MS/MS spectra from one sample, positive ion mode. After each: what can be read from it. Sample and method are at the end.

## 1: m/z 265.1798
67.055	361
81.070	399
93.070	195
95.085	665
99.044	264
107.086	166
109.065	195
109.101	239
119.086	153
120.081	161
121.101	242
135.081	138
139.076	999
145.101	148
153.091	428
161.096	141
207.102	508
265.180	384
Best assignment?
Formula only (level 4): ion C16H25O3+; adduct uncertain. Retention time: 4.0 min.
Peak assignments: 265.180: C16H25O3+ precursor; 207.102: C12H15O3+ (C4H10 lost); 161.096: C11H13O+; 153.091: C9H13O2+; 145.101: C11H13+; 139.076: C8H11O2+; 135.081: C9H11O+; 121.101: C9H13+; 119.086: C9H11+; 109.101: C8H13+; 109.065: C7H9O+; 107.086: C8H11+; 99.044: C5H7O2+; 95.085: C7H11+; 93.070: C7H9+; 81.070: C6H9+; 67.055: C5H7+

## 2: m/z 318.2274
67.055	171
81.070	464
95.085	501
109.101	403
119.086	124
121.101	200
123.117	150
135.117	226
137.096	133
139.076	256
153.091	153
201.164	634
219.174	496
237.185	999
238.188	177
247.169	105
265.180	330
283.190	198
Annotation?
Likely formula C16H28O5 ([M+NH4]+, ion C16H32NO5+). Confidence 0.99. Retention time: 4.0 min.
Peak assignments: 283.190: C16H27O4+ (H2O + NH3 lost); 265.180: C16H25O3+ (2 H2O + NH3 lost); 247.169: C16H23O2+ (H9NO3 lost); 237.185: C15H25O2+ (CH7NO3 lost); 219.174: C15H23O+ (CH9NO4 lost); 201.164: C15H21+; 153.091: C9H13O2+; 139.076: C8H11O2+; 137.096: C9H13O+; 135.117: C10H15+; 123.117: C9H15+; 121.101: C9H13+; 119.086: C9H11+; 109.101: C8H13+; 95.085: C7H11+; 81.070: C6H9+; 67.055: C5H7+

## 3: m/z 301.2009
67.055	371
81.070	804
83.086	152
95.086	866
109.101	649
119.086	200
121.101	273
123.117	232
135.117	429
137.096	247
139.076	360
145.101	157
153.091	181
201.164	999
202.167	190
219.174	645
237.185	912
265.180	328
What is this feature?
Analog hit: a known compound | O=C(O)CCCCCCCCCCC(=O)CCCCC(=O)O | [M+H]+ | delta -14.0157 | -CH2. 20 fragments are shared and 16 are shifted. Formula C16H28O5, [M+H]+. Reads as one CH2 fewer (demethylated form or lower homolog). The formula is firmer than the structure. Retention time: 4.0 min.
Peak assignments: 265.180: C16H25O3+ (2 H2O lost); 237.185: C15H25O2+ (CH2O2 + H2O lost); 219.174: C15H23O+ (CH6O4 lost); 201.164: C15H21+; 145.101: C11H13+; 137.096: C9H13O+; 135.117: C10H15+; 123.117: C9H15+; 121.101: C9H13+; 119.086: C9H11+; 109.101: C8H13+; 95.086: C7H11+; 83.086: C6H11+; 81.070: C6H9+; 67.055: C5H7+

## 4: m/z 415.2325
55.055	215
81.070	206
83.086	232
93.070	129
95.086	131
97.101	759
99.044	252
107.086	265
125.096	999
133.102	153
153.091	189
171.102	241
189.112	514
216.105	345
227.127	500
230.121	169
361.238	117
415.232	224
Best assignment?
Ion formula C21H35O8+; adduct and structure open. Confidence 0.94. Retention time: 4.1 min.
Peak assignments: 415.232: C21H35O8+ precursor; 227.127: C12H19O4+; 189.112: C9H17O4+; 171.102: C9H15O3+; 153.091: C9H13O2+; 133.102: C10H13+; 125.096: C8H13O+; 107.086: C8H11+; 99.044: C5H7O2+; 97.101: C7H13+; 95.086: C7H11+; 93.070: C7H9+; 83.086: C6H11+; 81.070: C6H9+; 55.055: C4H7+

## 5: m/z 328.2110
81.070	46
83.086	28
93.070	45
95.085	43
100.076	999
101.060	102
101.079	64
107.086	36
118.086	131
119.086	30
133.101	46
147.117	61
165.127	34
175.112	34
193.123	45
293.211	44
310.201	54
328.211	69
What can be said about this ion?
Ion formula C17H30NO5+; adduct and structure open. Confidence 0.98. Retention time: 4.1 min.
Peak assignments: 328.211: C17H30NO5+ precursor; 310.201: C17H28NO4+ (H2O lost); 193.123: C12H17O2+; 147.117: C11H15+; 133.101: C10H13+; 118.086: C5H12NO2+; 101.060: C5H9O2+; 100.076: C5H10NO+; 95.085: C7H11+; 93.070: C7H9+; 81.070: C6H9+

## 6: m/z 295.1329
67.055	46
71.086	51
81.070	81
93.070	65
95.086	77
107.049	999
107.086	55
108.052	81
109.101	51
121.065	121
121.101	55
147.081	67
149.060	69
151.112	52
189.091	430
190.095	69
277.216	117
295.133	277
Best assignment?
Ion formula C19H19O3+; adduct and structure open. Confidence 0.94. Retention time: 4.1 min.
Peak assignments: 295.133: C19H19O3+ precursor; 189.091: C12H13O2+; 149.060: C9H9O2+; 147.081: C10H11O+; 121.101: C9H13+; 121.065: C8H9O+; 109.101: C8H13+; 107.086: C8H11+; 107.049: C7H7O+; 95.086: C7H11+; 93.070: C7H9+; 81.070: C6H9+; 71.086: C5H11+; 67.055: C5H7+

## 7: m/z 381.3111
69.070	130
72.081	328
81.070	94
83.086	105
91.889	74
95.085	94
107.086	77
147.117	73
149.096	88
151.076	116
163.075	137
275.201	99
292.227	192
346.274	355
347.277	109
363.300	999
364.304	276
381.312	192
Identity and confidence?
Likely formula C22H40N2O3 ([M+H]+, ion C22H41N2O3+). Confidence 0.92. Retention time: 4.1 min.
Peak assignments: 381.312: C22H41N2O3+ precursor; 363.300: C22H39N2O2+ (H2O lost); 346.274: C22H36NO2+ (H2O + NH3 lost); 292.227: C18H30NO2+ (C4H11NO lost); 163.075: C10H11O2+; 151.076: C9H11O2+; 149.096: C10H13O+; 147.117: C11H15+; 107.086: C8H11+; 95.085: C7H11+; 83.086: C6H11+; 81.070: C6H9+; 72.081: C4H10N+; 69.070: C5H9+

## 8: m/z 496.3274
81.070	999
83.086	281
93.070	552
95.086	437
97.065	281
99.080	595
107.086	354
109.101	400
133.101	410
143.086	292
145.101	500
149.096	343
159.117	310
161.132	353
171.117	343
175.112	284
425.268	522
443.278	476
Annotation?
Ion formula C27H46NO7+; adduct and structure open. Confidence 1.00. Retention time: 4.1 min.
Peak assignments: 443.278: C27H39O5+ (2 H2O + NH3 lost); 425.268: C27H37O4+ (H9NO3 lost); 175.112: C12H15O+; 171.117: C13H15+; 161.132: C12H17+; 159.117: C12H15+; 149.096: C10H13O+; 145.101: C11H13+; 143.086: C11H11+; 133.101: C10H13+; 109.101: C8H13+; 107.086: C8H11+; 99.080: C6H11O+; 97.065: C6H9O+; 95.086: C7H11+; 93.070: C7H9+; 83.086: C6H11+; 81.070: C6H9+

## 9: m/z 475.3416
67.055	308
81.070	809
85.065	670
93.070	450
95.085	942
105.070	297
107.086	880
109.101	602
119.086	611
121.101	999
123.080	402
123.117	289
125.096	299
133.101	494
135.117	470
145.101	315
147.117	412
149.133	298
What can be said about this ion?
Ion formula probably C29H47O5+. Confidence 0.76. Retention time: 4.1 min.
Peak assignments: 149.133: C11H17+; 147.117: C11H15+; 145.101: C11H13+; 135.117: C10H15+; 133.101: C10H13+; 125.096: C8H13O+; 123.117: C9H15+; 123.080: C8H11O+; 121.101: C9H13+; 119.086: C9H11+; 109.101: C8H13+; 107.086: C8H11+; 105.070: C8H9+; 95.085: C7H11+; 93.070: C7H9+; 85.065: C5H9O+; 81.070: C6H9+; 67.055: C5H7+

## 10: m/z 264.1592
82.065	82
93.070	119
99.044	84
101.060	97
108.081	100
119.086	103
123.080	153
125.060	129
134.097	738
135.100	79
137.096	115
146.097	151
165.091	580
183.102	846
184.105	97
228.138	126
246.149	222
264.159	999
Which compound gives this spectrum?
Ion formula C15H22NO3+; adduct and structure open. Confidence 0.99. Retention time: 4.2 min.
Peak assignments: 264.159: C15H22NO3+ precursor; 246.149: C15H20NO2+ (H2O lost); 228.138: C15H18NO+ (2 H2O lost); 183.102: C10H15O3+ (C5H7N lost); 165.091: C10H13O2+ (C5H9NO lost); 146.097: C10H12N+; 137.096: C9H13O+; 134.097: C9H12N+; 125.060: C7H9O2+; 123.080: C8H11O+; 119.086: C9H11+; 108.081: C7H10N+; 101.060: C5H9O2+; 99.044: C5H7O2+; 93.070: C7H9+; 82.065: C5H8N+

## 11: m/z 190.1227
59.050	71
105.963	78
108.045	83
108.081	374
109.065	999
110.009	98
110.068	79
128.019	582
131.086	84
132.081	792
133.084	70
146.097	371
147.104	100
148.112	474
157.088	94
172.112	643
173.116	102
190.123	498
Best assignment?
Likely formula C12H15NO ([M+H]+, ion C12H16NO+). Confidence 0.88. Retention time: 4.2 min.
Peak assignments: 190.123: C12H16NO+ precursor; 172.112: C12H14N+ (H2O lost); 148.112: C10H14N+ (C2H2O lost); 146.097: C10H12N+ (C2H4O lost); 132.081: C9H10N+ (C3H6O lost); 131.086: C10H11+ (C2H5NO lost); 109.065: C7H9O+ (C5H7N lost); 108.081: C7H10N+ (C5H6O lost); 108.045: C6H6NO+ (C6H10 lost); 59.050: C3H7O+

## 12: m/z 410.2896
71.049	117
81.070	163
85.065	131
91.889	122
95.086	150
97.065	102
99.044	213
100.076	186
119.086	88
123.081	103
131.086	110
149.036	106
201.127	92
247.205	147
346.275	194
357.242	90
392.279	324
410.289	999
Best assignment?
Likely formula C23H39NO5 ([M+H]+, ion C23H40NO5+). Confidence 0.72. Retention time: 4.2 min.
Peak assignments: 410.289: C23H40NO5+ precursor; 392.279: C23H38NO4+ (H2O lost); 357.242: C23H33O3+ (2 H2O + NH3 lost); 346.275: C22H36NO2+ (CH2O2 + H2O lost); 247.205: C17H27O+; 201.127: C14H17O+; 131.086: C10H11+; 123.081: C8H11O+; 119.086: C9H11+; 100.076: C5H10NO+; 99.044: C5H7O2+; 97.065: C6H9O+; 95.086: C7H11+; 85.065: C5H9O+; 81.070: C6H9+; 71.049: C4H7O+

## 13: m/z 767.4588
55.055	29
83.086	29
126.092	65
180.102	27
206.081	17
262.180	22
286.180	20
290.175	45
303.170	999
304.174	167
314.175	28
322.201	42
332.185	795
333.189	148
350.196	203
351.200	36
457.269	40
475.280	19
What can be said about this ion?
No annotation. Retention time: 4.2 min.

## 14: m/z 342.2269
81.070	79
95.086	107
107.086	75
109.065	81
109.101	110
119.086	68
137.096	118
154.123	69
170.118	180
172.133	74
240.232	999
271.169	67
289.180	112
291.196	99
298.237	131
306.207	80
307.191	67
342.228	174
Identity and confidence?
Ion formula probably C18H32NO5+. Confidence 0.81. Retention time: 4.2 min.
Peak assignments: 342.228: C18H32NO5+ precursor; 307.191: C18H27O4+ (H2O + NH3 lost); 306.207: C18H28NO3+ (2 H2O lost); 298.237: C17H32NO3+ (CO2 lost); 289.180: C18H25O3+ (2 H2O + NH3 lost); 271.169: C18H23O2+ (H9NO3 lost); 240.232: C15H30NO+; 172.133: C9H18NO2+; 170.118: C9H16NO2+; 154.123: C9H16NO+; 137.096: C9H13O+; 119.086: C9H11+; 109.101: C8H13+; 109.065: C7H9O+; 107.086: C8H11+; 95.086: C7H11+; 81.070: C6H9+

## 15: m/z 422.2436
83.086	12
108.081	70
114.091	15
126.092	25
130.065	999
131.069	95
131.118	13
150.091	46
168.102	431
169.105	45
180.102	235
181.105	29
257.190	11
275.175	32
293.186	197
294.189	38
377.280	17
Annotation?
Likely formula C25H31N3O3 ([M+H]+, ion C25H32N3O3+). Confidence 0.90. Retention time: 4.3 min.
Peak assignments: 293.186: C16H25N2O3+; 180.102: C10H14NO2+; 168.102: C9H14NO2+; 150.091: C9H12NO+; 130.065: C9H8N+; 108.081: C7H10N+

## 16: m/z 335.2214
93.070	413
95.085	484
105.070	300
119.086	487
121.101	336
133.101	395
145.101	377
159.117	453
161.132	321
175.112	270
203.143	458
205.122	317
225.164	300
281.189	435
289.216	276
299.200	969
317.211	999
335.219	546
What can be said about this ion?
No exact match. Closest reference: Verrucarol, CC1=CC2OC3CC(O)C(C)(C2(CO)CC1)C31CO1 ([M+H]+ 267.1591), shifted by +68.0626 (+C5H8). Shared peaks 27, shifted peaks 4. Ion C20H31O4+, neutral C20H30O4. The formula is firmer than the structure. Retention time: 4.3 min.
Peak assignments: 335.219: C20H31O4+ precursor; 317.211: C20H29O3+ (H2O lost); 299.200: C20H27O2+ (2 H2O lost); 281.189: C20H25O+ (3 H2O lost); 225.164: C17H21+; 205.122: C13H17O2+; 203.143: C14H19O+; 175.112: C12H15O+; 161.132: C12H17+; 159.117: C12H15+; 145.101: C11H13+; 133.101: C10H13+; 121.101: C9H13+; 119.086: C9H11+; 105.070: C8H9+; 95.085: C7H11+; 93.070: C7H9+

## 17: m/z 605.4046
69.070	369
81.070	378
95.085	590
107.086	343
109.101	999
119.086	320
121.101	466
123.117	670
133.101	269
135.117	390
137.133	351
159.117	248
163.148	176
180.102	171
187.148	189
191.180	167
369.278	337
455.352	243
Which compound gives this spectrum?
Likely formula C35H56O8 ([M+H]+, ion C35H57O8+). Confidence 0.94. Retention time: 4.3 min.
Peak assignments: 455.352: C30H47O3+; 369.278: C25H37O2+; 191.180: C14H23+; 187.148: C14H19+; 163.148: C12H19+; 159.117: C12H15+; 137.133: C10H17+; 135.117: C10H15+; 133.101: C10H13+; 123.117: C9H15+; 121.101: C9H13+; 119.086: C9H11+; 109.101: C8H13+; 107.086: C8H11+; 95.085: C7H11+; 81.070: C6H9+; 69.070: C5H9+

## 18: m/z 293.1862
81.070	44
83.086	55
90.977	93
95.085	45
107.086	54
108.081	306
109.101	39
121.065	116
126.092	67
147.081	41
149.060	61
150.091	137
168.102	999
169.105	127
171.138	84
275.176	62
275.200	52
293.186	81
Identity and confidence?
Ion formula C16H25N2O3+; adduct and structure open. Confidence 0.98. Retention time: 4.3 min.
Peak assignments: 293.186: C16H25N2O3+ precursor; 275.176: C16H23N2O2+ (H2O lost); 171.138: C10H19O2+; 168.102: C9H14NO2+; 150.091: C9H12NO+; 149.060: C9H9O2+; 147.081: C10H11O+; 126.092: C7H12NO+; 121.065: C8H9O+; 108.081: C7H10N+; 107.086: C8H11+; 95.085: C7H11+; 83.086: C6H11+; 81.070: C6H9+

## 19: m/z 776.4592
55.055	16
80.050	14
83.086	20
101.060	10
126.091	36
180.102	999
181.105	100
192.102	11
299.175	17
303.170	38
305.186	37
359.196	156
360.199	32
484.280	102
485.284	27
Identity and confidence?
No annotation. Retention time: 4.4 min.

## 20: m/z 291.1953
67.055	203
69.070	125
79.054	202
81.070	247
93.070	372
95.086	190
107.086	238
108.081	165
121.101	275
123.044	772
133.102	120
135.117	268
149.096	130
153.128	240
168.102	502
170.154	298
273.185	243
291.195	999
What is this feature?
Ion formula C18H27O3+; adduct and structure open. Confidence 1.00. Retention time: 4.4 min.
Peak assignments: 291.195: C18H27O3+ precursor; 273.185: C18H25O2+ (H2O lost); 153.128: C10H17O+; 149.096: C10H13O+; 135.117: C10H15+; 133.102: C10H13+; 123.044: C7H7O2+; 121.101: C9H13+; 107.086: C8H11+; 95.086: C7H11+; 93.070: C7H9+; 81.070: C6H9+; 79.054: C6H7+; 69.070: C5H9+; 67.055: C5H7+

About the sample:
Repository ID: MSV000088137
